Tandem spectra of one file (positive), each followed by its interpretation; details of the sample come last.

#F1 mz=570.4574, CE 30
S, over 50%: m/z 89.060 [C4H9O2+]; 133.086 [C6H13O3+]
M, 15 to 50%: m/z 177.113 [C8H17O4+]; 371.227 [C16H35O9+]
W, up to 15%: m/z 103.105; 183.178; 185.078
C29H64NO9+; most likely C29H60O9 as [M+NH4]+. No structure assigned. Class: Organooxygen compounds. Elutes at 1500 s.
Structure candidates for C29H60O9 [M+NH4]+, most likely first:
  CCCCCCCCCCCC(C)OCCOCCOCCOCCOCCOCCOCCOCCO 0.26
  CCCCCCCCCCCCCOCCOCCOCCOCCOCCOCCOCCOCCO 0.14
  CCCCCCCCCCC(CC)OCCOCCOCCOCCOCCOCCOCCOCCO (in silico) 0.04
  CCCCCCC(CCCCCC)OCCOCCOCCOCCOCCOCCOCCOCCO (in silico) 0.03
  something else 0.53

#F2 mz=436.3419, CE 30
S, over 50%: m/z 149.023 [C8H5O3+]
M, 15 to 50%: m/z 167.034 [C8H7O4+]; 71.085 [C5H11+]
W, up to 15%: m/z 57.070 [C4H9+]; 209.081; 59.049; 191.070
C26H46NO4+; most likely C26H42O4 as [M+NH4]+. No structure assigned. Elutes at 1504 s.

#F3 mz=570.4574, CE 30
S, over 50%: m/z 133.086 [C6H13O3+]; 89.060 [C4H9O2+]
M, 15 to 50%: m/z 177.112 [C8H17O4+]; 371.228 [C16H35O9+]
W, up to 15%: m/z 87.044 [C4H7O2+]; 327.202; 221.138; 283.176; 131.071; 88.112
C29H64NO9+; most likely C29H60O9 as [M+NH4]+. No structure assigned. Class: Organooxygen compounds. Elutes at 1495 s.
Structure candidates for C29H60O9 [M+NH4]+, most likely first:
  CCCCCCCCCCCC(C)OCCOCCOCCOCCOCCOCCOCCOCCO 0.26
  CCCCCCCCCCCCCOCCOCCOCCOCCOCCOCCOCCOCCO 0.14
  CCCCCCCCCCC(CC)OCCOCCOCCOCCOCCOCCOCCOCCO (in silico) 0.04
  CCCCCCC(CCCCCC)OCCOCCOCCOCCOCCOCCOCCOCCO (in silico) 0.03
  something else 0.53

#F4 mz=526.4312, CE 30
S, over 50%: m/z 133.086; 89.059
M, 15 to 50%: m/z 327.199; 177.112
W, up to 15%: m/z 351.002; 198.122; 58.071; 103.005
C27H60NO8+; most likely C27H56O8 as [M+NH4]+. No structure assigned. Elutes at 1499 s.
Structure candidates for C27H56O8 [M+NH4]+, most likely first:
  CCCCCCCCCCCCCOCCOCCOCCOCCOCCOCCOCCO 0.19
  CCCCCCCCCCCC(C)OCCOCCOCCOCCOCCOCCOCCO (in silico) 0.10
  something else 0.71

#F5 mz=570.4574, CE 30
S, over 50%: m/z 133.086 [C6H13O3+]; 89.060 [C4H9O2+]
M, 15 to 50%: m/z 177.112 [C8H17O4+]; 371.227 [C16H35O9+]
W, up to 15%: m/z 327.201 [C14H31O8+]; 221.138; 283.175; 87.044; 107.070; 149.117
C29H64NO9+; most likely C29H60O9 as [M+NH4]+. No structure assigned. Elutes at 1484 s.
Structure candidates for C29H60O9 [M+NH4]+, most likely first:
  CCCCCCCCCCCC(C)OCCOCCOCCOCCOCCOCCOCCOCCO 0.26
  CCCCCCCCCCCCCOCCOCCOCCOCCOCCOCCOCCOCCO 0.14
  CCCCCCCCCCC(CC)OCCOCCOCCOCCOCCOCCOCCOCCO (in silico) 0.04
  CCCCCCC(CCCCCC)OCCOCCOCCOCCOCCOCCOCCOCCO (in silico) 0.03
  something else 0.53

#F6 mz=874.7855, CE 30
S, over 50%: m/z 589.516 [C38H69O4+]; 157.154; 95.086 [C7H11+]; 321.205 [C19H29O4+]
The ion is C55H104NO6+. Elutes at 1493 s.

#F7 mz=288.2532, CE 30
S, over 50%: m/z 106.086 [C4H12NO2+]
M, 15 to 50%: m/z 88.076 [C4H10NO+]; 227.200 [C14H27O2+ (C2H7NO lost)]; 288.253 [C16H34NO3+ (precursor)]
W, up to 15%: m/z 56.009; 144.958
[M+H]+ of C16H33NO3: Lauryl diethanolamide, CCCCCCCCCCCC(=O)N(CCO)CCO, or an isomer much like it. Class: Fatty Acyls. Elutes at 1494 s.
Structure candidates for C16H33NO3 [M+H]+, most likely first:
  Lauryl diethanolamide, CCCCCCCCCCCC(=O)N(CCO)CCO 0.16
  something else 0.84

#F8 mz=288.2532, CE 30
S, over 50%: m/z 106.086 [C4H12NO2+]
M, 15 to 50%: m/z 88.076 [C4H10NO+]; 227.201 [C14H27O2+ (C2H7NO lost)]
W, up to 15%: m/z 288.254 [C16H34NO3+ (precursor)]; 107.025
[M+H]+ of C16H33NO3: Lauryl diethanolamide, CCCCCCCCCCCC(=O)N(CCO)CCO, or an isomer much like it. Class: Fatty Acyls. Elutes at 1505 s.
Structure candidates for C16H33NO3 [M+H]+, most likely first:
  Lauryl diethanolamide, CCCCCCCCCCCC(=O)N(CCO)CCO 0.16
  something else 0.84

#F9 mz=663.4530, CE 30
S, over 50%: m/z 495.266 [C30H40O4P+]; 551.330
M, 15 to 50%: m/z 607.396; 439.204
W, up to 15%: m/z 496.267; 383.140 [C22H24O4P+]; 560.307; 146.004; 115.880
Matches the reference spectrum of Tris(2,4-di-tert-butylphenyl)phosphate. Formula C42H63O4P, ion [M+H]+, structure CC(C)(C)c1ccc(OP(=O)(Oc2ccc(C(C)(C)C)cc2C(C)(C)C)Oc2ccc(C(C)(C)C)cc2C(C)(C)C)c(C(C)(C)C)c1. Elutes at 1495 s.

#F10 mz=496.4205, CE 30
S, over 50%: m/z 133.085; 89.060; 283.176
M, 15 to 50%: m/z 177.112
C26H58NO7+; most likely C26H54O7 as [M+NH4]+. No structure assigned. Class: Organooxygen compounds. Elutes at 1502 s.
Structure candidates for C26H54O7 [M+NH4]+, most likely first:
  3,6,9,12,15,18-Hexaoxadotriacontan-1-ol, CCCCCCCCCCCCCCOCCOCCOCCOCCOCCOCCO 0.30
  CCCCCCCCCCCCC(C)OCCOCCOCCOCCOCCOCCO (in silico) 0.07
  something else 0.63

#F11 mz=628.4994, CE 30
S, over 50%: m/z 133.086 [C6H13O3+]; 89.060 [C4H9O2+]
M, 15 to 50%: m/z 177.114 [C11H15NO+•]; 534.100
W, up to 15%: m/z 163.885; 181.195 [C13H25+]
The ion is C32H70NO10+. Elutes at 1481 s.

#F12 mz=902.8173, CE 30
S, over 50%: m/z 603.534 [C39H71O4+]; 617.548 [C40H73O4+]; 589.515; 467.660
M, 15 to 50%: m/z 136.854
Level 3: TG 54:3 | C57H104O6 | [M+NH4]+. Elutes at 1494 s.

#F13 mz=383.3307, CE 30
S, over 50%: m/z 383.329 [C27H43O+ (precursor)]
M, 15 to 50%: m/z 149.132 [C11H17+]; 247.241 [C18H31+]; 111.075
The ion is C27H43O+. Elutes at 1504 s.

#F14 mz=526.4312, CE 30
S, over 50%: m/z 89.060; 133.086
M, 15 to 50%: m/z 177.112; 327.202 [C14H31O8+]
W, up to 15%: m/z 460.362 [C25H50NO6+ (C2H10O2 lost)]; 368.052; 151.000; 99.924
C27H60NO8+; most likely C27H56O8 as [M+NH4]+. No structure assigned. Elutes at 1482 s.
Structure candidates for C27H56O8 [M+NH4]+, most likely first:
  CCCCCCCCCCCCCOCCOCCOCCOCCOCCOCCOCCO 0.19
  CCCCCCCCCCCC(C)OCCOCCOCCOCCOCCOCCOCCO (in silico) 0.10
  something else 0.71

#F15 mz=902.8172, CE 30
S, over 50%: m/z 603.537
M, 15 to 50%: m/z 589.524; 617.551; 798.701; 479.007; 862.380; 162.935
Lipid: TG 54:3 (C57H104O6, [M+NH4]+). Elutes at 1483 s.

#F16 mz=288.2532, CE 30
S, over 50%: m/z 106.086 [C4H12NO2+]
M, 15 to 50%: m/z 88.076 [C4H10NO+]; 227.201 [C14H27O2+ (C2H7NO lost)]
W, up to 15%: m/z 288.253 [C16H34NO3+ (precursor)]; 133.062; 84.085
[M+H]+ of C16H33NO3: Lauryl diethanolamide, CCCCCCCCCCCC(=O)N(CCO)CCO, or an isomer much like it. Elutes at 1499 s.
Structure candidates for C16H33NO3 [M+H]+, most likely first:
  Lauryl diethanolamide, CCCCCCCCCCCC(=O)N(CCO)CCO 0.16
  something else 0.84

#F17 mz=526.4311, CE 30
S, over 50%: m/z 133.086; 89.060
M, 15 to 50%: m/z 327.202 [C14H31O8+]; 177.112
W, up to 15%: m/z 283.174 [C12H27O7+]; 245.105; 303.208; 343.831
C27H60NO8+; most likely C27H56O8 as [M+NH4]+. No structure assigned. Elutes at 1504 s.
Structure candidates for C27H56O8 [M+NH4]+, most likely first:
  CCCCCCCCCCCCCOCCOCCOCCOCCOCCOCCOCCO 0.19
  CCCCCCCCCCCC(C)OCCOCCOCCOCCOCCOCCOCCO (in silico) 0.10
  something else 0.71

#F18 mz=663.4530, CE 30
S, over 50%: m/z 495.266 [C30H40O4P+]; 551.328 [C34H48O4P+]
M, 15 to 50%: m/z 607.388; 439.203 [C26H32O4P+]
W, up to 15%: m/z 383.142; 495.357
[M+H]+, C42H63O4P, CC(C)(C)c1ccc(OP(=O)(Oc2ccc(C(C)(C)C)cc2C(C)(C)C)Oc2ccc(C(C)(C)C)cc2C(C)(C)C)c(C(C)(C)C)c1, Tris(2,4-di-tert-butylphenyl)phosphate [level 2]. Elutes at 1484 s.

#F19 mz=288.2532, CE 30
S, over 50%: m/z 106.086 [C4H12NO2+]; 88.075 [C4H10NO+]
M, 15 to 50%: m/z 227.201 [C14H27O2+ (C2H7NO lost)]; 288.253 [C16H34NO3+ (precursor)]
W, up to 15%: m/z 236.238; 270.244; 77.968; 104.001; 178.919; 249.154
[M+H]+ of C16H33NO3: Lauryl diethanolamide, CCCCCCCCCCCC(=O)N(CCO)CCO, or an isomer much like it. Elutes at 1488 s.
Structure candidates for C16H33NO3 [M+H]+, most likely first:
  Lauryl diethanolamide, CCCCCCCCCCCC(=O)N(CCO)CCO 0.16
  something else 0.84

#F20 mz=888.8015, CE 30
S, over 50%: m/z 603.535 [C39H71O4+]; 829.660; 462.942; 589.518 [C38H69O4+]; 394.036; 711.057
Level 3: TG 53:3 | C56H102O6 | [M+NH4]+. Elutes at 1492 s.

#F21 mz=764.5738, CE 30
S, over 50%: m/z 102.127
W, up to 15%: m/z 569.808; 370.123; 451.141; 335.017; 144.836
No confident match or formula. Elutes at 1485 s.

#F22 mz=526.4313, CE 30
S, over 50%: m/z 133.086; 89.060
M, 15 to 50%: m/z 327.201 [C14H31O8+]; 177.113
W, up to 15%: m/z 291.748
C27H60NO8+; most likely C27H56O8 as [M+NH4]+. No structure assigned. Elutes at 1488 s.
Structure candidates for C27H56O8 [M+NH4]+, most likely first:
  CCCCCCCCCCCCCOCCOCCOCCOCCOCCOCCOCCO 0.19
  CCCCCCCCCCCC(C)OCCOCCOCCOCCOCCOCCOCCO (in silico) 0.10
  something else 0.71

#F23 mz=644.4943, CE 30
S, over 50%: m/z 133.086 [C6H13O3+]; 89.060 [C4H9O2+]
M, 15 to 50%: m/z 177.112 [C8H17O4+]
W, up to 15%: m/z 459.279 [C20H43O11+]; 87.044 [C4H7O2+]; 221.137 [C10H21O5+]; 131.071; 175.097; 283.176; 88.112
C32H70NO11+; most likely C32H66O11 as [M+NH4]+. No structure assigned. Class: Organooxygen compounds. Elutes at 1481 s.
Structure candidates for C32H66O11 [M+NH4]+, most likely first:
  CCCCCCCCCCCCOCCOCCOCCOCCOCCOCCOCCOCCOCCOCCO 0.37
  CC(C)CC(C)CC(CC(C)C)OCCOCCOCCOCCOCCOCCOCCOCCOCCOCCO 0.06
  CCCCCCCCCCC(C)OCCOCCOCCOCCOCCOCCOCCOCCOCCOCCO (in silico) 0.04
  something else 0.53

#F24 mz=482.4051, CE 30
S, over 50%: m/z 89.059; 133.086; 283.175 [C12H27O7+]
M, 15 to 50%: m/z 177.112
W, up to 15%: m/z 469.036; 290.328
C25H56NO7+; most likely C25H52O7 as [M+NH4]+. No structure assigned. Elutes at 1500 s.
Structure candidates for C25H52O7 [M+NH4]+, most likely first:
  CCCCCCCCCCCCCOCCOCCOCCOCCOCCOCCO 0.28
  CCCCCCCCCCCC(C)OCCOCCOCCOCCOCCOCCO (in silico) 0.06
  something else 0.66

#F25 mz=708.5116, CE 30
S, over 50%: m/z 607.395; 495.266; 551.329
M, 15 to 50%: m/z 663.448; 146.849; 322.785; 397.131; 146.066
Unknown. Elutes at 1489 s.

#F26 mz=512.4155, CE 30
S, over 50%: m/z 133.086 [C6H13O3+]; 89.059 [C4H9O2+]
M, 15 to 50%: m/z 327.200 [C14H31O8+]; 177.112 [C8H17O4+]
W, up to 15%: m/z 256.265
C26H58NO8+; most likely C26H54O8 as [M+NH4]+. No structure assigned. Elutes at 1499 s.
Structure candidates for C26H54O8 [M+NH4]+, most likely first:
  Dodecylheptaglycol, CCCCCCCCCCCCOCCOCCOCCOCCOCCOCCOCCO 0.30
  CCCCCCCCCCC(C)OCCOCCOCCOCCOCCOCCOCCO (in silico) 0.05
  something else 0.65

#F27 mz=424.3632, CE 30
S, over 50%: m/z 239.149 [C10H23O6+]; 133.086; 89.060
M, 15 to 50%: m/z 88.113
The ion is C22H50NO6+. Elutes at 1499 s.

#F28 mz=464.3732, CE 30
S, over 50%: m/z 74.096 [C4H12N+]
W, up to 15%: m/z 88.112 [C5H14N+]; 277.181; 217.118
The ion is C28H50NO4+. Elutes at 1490 s.

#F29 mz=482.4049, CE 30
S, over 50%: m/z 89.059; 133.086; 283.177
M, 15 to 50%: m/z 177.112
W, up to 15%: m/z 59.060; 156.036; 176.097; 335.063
C25H56NO7+; most likely C25H52O7 as [M+NH4]+. No structure assigned. Class: Organooxygen compounds. Elutes at 1490 s.
Structure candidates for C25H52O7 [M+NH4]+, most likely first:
  CCCCCCCCCCCCCOCCOCCOCCOCCOCCOCCO 0.28
  CCCCCCCCCCCC(C)OCCOCCOCCOCCOCCOCCO (in silico) 0.06
  something else 0.66

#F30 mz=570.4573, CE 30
S, over 50%: m/z 133.086 [C6H13O3+]; 89.060 [C4H9O2+]
M, 15 to 50%: m/z 177.112 [C8H17O4+]; 371.228 [C16H35O9+]
W, up to 15%: m/z 327.201 [C14H31O8+]; 87.044; 283.174; 221.138; 149.117; 239.149
C29H64NO9+; most likely C29H60O9 as [M+NH4]+. No structure assigned. Elutes at 1490 s.
Structure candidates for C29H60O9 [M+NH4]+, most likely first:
  CCCCCCCCCCCC(C)OCCOCCOCCOCCOCCOCCOCCOCCO 0.26
  CCCCCCCCCCCCCOCCOCCOCCOCCOCCOCCOCCOCCO 0.14
  CCCCCCCCCCC(CC)OCCOCCOCCOCCOCCOCCOCCOCCO (in silico) 0.04
  CCCCCCC(CCCCCC)OCCOCCOCCOCCOCCOCCOCCOCCO (in silico) 0.03
  something else 0.53

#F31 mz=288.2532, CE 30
S, over 50%: m/z 106.086 [C4H12NO2+]
M, 15 to 50%: m/z 88.075 [C4H10NO+]; 227.200 [C14H27O2+ (C2H7NO lost)]; 288.255 [C16H34NO3+ (precursor)]
W, up to 15%: m/z 177.991
[M+H]+ of C16H33NO3: Lauryl diethanolamide, CCCCCCCCCCCC(=O)N(CCO)CCO, or an isomer much like it. Elutes at 1483 s.
Structure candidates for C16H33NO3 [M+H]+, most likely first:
  Lauryl diethanolamide, CCCCCCCCCCCC(=O)N(CCO)CCO 0.16
  something else 0.84

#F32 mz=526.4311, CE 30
S, over 50%: m/z 89.059; 133.086
M, 15 to 50%: m/z 327.201 [C14H31O8+]; 177.112
W, up to 15%: m/z 378.337 [C24H44NO2+]; 425.493; 320.698; 208.126; 307.356
C27H60NO8+; most likely C27H56O8 as [M+NH4]+. No structure assigned. Elutes at 1493 s.
Structure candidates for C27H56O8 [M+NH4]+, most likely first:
  CCCCCCCCCCCCCOCCOCCOCCOCCOCCOCCOCCO 0.19
  CCCCCCCCCCCC(C)OCCOCCOCCOCCOCCOCCOCCO (in silico) 0.10
  something else 0.71

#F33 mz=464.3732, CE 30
S, over 50%: m/z 74.096 [C4H12N+]
W, up to 15%: m/z 122.028; 199.121; 441.164; 88.112 [C5H14N+]
The ion is C28H50NO4+. Elutes at 1495 s.

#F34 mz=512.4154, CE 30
S, over 50%: m/z 133.086 [C6H13O3+]; 89.059 [C4H9O2+]
M, 15 to 50%: m/z 177.113 [C8H17O4+]; 256.265; 327.200
W, up to 15%: m/z 233.760; 126.052; 268.851
C26H58NO8+; most likely C26H54O8 as [M+NH4]+. No structure assigned. Elutes at 1493 s.
Structure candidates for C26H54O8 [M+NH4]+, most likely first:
  Dodecylheptaglycol, CCCCCCCCCCCCOCCOCCOCCOCCOCCOCCOCCO 0.30
  CCCCCCCCCCC(C)OCCOCCOCCOCCOCCOCCOCCO (in silico) 0.05
  something else 0.65

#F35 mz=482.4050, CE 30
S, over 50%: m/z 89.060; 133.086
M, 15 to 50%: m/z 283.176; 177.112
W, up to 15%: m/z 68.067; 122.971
C25H56NO7+; most likely C25H52O7 as [M+NH4]+. No structure assigned. Elutes at 1484 s.
Structure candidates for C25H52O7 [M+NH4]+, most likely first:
  CCCCCCCCCCCCCOCCOCCOCCOCCOCCOCCO 0.28
  CCCCCCCCCCCC(C)OCCOCCOCCOCCOCCOCCO (in silico) 0.06
  something else 0.66

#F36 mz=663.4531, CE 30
S, over 50%: m/z 495.266 [C30H40O4P+]; 551.330
M, 15 to 50%: m/z 439.203 [C26H32O4P+]; 607.392
W, up to 15%: m/z 383.138; 101.941; 99.867
Tris(2,4-di-tert-butylphenyl)phosphate, C42H63O4P, [M+H]+, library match (level 2). SMILES c1cc(C(C)(C)C)cc(C(C)(C)C)c1OP(=O)(Oc1ccc(C(C)(C)C)cc1C(C)(C)C)Oc1ccc(C(C)(C)C)cc1C(C)(C)C. Elutes at 1490 s.

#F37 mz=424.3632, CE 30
S, over 50%: m/z 89.059; 133.086; 239.148 [C10H23O6+]; 88.112
The ion is C22H50NO6+. Elutes at 1504 s.

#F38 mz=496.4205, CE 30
S, over 50%: m/z 133.085; 89.060
M, 15 to 50%: m/z 283.175 [C12H27O7+]; 177.112; 155.805
C26H58NO7+; most likely C26H54O7 as [M+NH4]+. No structure assigned. Elutes at 1496 s.
Structure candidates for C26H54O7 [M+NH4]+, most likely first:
  3,6,9,12,15,18-Hexaoxadotriacontan-1-ol, CCCCCCCCCCCCCCOCCOCCOCCOCCOCCOCCO 0.30
  CCCCCCCCCCCCC(C)OCCOCCOCCOCCOCCOCCO (in silico) 0.07
  something else 0.63

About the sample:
Species: Caenorhabditis elegans
MS platform: Thermo Orbitrap ID-X Tribrid
Method: positive mode lipidomics, C18
Time: day 1 adult
Medium: NGM plates with OP50, 51 mM NaCl
Material: whole worms (day 1 adults)
Genotype: wild type
Run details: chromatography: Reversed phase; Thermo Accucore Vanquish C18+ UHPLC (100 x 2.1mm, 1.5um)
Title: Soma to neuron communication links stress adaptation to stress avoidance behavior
